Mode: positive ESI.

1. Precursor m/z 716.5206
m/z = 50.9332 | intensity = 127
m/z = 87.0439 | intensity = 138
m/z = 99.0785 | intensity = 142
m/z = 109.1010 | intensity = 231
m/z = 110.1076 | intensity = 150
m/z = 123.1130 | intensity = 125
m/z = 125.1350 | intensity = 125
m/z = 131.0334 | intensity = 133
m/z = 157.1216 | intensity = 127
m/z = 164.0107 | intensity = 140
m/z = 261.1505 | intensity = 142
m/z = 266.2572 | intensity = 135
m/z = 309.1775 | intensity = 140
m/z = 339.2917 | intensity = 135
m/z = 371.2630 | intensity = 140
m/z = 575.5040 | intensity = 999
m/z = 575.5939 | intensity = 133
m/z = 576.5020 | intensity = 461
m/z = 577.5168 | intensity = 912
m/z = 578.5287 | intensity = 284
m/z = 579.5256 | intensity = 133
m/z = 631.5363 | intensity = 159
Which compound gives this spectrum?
phosphatidylethanolamine; PE 34:2; C39H74NO8P; [M+H]+. Only the total of carbons and double bonds is known. Retention 628 s.

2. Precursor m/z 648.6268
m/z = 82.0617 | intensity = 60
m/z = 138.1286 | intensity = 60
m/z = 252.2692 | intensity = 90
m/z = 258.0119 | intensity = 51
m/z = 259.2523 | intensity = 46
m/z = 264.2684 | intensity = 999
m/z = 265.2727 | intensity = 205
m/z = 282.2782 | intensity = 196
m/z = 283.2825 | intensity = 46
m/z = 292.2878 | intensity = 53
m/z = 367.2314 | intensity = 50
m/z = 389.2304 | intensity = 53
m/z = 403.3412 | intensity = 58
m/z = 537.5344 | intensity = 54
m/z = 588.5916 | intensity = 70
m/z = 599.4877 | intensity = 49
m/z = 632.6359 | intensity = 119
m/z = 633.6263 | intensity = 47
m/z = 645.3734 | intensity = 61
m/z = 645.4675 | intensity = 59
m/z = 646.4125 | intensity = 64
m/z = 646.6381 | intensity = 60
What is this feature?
Cer 18:1;O2/24:1, C42H81NO3, [M+H]+; ceramide by its class-specific fragments. Retention 632 s.

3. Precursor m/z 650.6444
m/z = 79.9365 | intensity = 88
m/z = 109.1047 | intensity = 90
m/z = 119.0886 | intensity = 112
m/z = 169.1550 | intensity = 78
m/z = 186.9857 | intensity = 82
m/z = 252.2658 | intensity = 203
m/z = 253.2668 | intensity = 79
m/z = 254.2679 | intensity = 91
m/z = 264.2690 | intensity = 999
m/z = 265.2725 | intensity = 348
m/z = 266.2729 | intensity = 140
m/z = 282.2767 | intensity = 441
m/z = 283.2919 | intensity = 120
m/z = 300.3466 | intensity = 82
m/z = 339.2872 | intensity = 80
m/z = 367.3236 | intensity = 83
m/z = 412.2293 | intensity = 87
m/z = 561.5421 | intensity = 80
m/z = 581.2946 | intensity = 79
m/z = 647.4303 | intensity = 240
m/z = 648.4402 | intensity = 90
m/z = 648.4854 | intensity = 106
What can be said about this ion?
Lipid: Cer 18:1;O2/24:0 (C42H83NO3, [M+H]+). Retention 635 s.

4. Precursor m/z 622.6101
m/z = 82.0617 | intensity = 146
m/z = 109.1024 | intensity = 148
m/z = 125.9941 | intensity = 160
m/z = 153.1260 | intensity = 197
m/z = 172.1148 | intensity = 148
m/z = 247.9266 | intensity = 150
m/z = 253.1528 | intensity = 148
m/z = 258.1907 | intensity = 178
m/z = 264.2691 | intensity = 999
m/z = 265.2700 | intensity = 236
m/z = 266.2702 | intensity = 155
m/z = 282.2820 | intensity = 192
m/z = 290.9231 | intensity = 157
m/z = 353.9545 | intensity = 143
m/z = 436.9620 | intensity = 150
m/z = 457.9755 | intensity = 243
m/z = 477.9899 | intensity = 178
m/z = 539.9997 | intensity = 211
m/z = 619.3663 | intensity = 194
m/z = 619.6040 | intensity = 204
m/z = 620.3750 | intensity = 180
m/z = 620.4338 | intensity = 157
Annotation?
ceramide; Cer 18:1;O2/22:0; C40H79NO3; [M+H]+. Double-bond positions are not determined. Retention 651 s.

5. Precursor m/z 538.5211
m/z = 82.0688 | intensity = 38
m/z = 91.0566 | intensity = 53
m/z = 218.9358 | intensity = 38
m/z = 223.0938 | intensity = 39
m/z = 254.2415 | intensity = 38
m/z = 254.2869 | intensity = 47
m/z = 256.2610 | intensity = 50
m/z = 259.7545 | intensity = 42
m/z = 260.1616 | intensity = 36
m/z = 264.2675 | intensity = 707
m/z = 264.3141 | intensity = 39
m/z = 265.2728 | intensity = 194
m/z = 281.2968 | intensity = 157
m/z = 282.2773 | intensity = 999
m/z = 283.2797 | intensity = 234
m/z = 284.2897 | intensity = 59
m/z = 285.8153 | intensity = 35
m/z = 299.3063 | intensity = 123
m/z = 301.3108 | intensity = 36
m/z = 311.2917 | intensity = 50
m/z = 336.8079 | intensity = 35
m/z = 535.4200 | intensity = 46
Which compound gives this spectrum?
Fragments are those of a ceramide. Mass fits Cer 18:1;O2/16:0, C34H67NO3, as [M+H]+. Double-bond positions are not determined. Retention 657 s.

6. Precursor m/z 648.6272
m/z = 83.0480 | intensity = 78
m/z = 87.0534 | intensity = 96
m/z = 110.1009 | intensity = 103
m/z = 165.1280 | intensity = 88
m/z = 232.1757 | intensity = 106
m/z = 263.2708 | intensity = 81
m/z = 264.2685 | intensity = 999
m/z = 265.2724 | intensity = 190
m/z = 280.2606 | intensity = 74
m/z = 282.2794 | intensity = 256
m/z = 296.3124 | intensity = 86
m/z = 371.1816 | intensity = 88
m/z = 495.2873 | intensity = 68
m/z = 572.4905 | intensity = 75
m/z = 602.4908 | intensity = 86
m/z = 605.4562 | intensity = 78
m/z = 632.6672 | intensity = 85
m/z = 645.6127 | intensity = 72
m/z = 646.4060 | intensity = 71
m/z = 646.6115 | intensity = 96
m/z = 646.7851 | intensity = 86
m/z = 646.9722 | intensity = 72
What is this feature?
Level 3: Cer 18:1;O2/24:1 | C42H81NO3 | [M+H]+. Double-bond positions are not determined. Retention 695 s.

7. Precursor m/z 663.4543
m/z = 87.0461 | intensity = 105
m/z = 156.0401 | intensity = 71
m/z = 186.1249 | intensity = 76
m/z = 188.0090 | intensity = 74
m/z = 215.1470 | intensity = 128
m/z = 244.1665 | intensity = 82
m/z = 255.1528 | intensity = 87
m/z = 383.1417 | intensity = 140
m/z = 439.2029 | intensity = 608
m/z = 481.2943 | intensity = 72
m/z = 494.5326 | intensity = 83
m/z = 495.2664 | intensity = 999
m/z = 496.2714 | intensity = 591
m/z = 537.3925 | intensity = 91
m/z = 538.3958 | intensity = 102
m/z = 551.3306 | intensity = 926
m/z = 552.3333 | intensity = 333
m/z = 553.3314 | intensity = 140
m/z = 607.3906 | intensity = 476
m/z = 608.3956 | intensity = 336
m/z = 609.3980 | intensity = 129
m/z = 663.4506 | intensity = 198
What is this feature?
C42H63O4P, [M+H]+: Tris(2,4-di-tert-butylphenyl)phosphate or an isomer (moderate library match). c1(C(C)(C)C)ccc(OP(=O)(Oc2ccc(C(C)(C)C)cc2C(C)(C)C)Oc2ccc(C(C)(C)C)cc2C(C)(C)C)c(C(C)(C)C)c1. (Organic phosphoric acids and derivatives). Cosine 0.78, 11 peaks. Retention 770 s.

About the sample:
Organism listed for the study: Homo sapiens
Mass spectrometer: maXis
Study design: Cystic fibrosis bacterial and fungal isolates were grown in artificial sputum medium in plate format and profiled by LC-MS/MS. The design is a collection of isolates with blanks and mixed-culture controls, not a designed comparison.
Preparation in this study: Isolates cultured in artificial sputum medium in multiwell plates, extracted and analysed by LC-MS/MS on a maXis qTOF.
Sample: material: culture; medium: artificial sputum medium
Study: CF Strains ASM Media
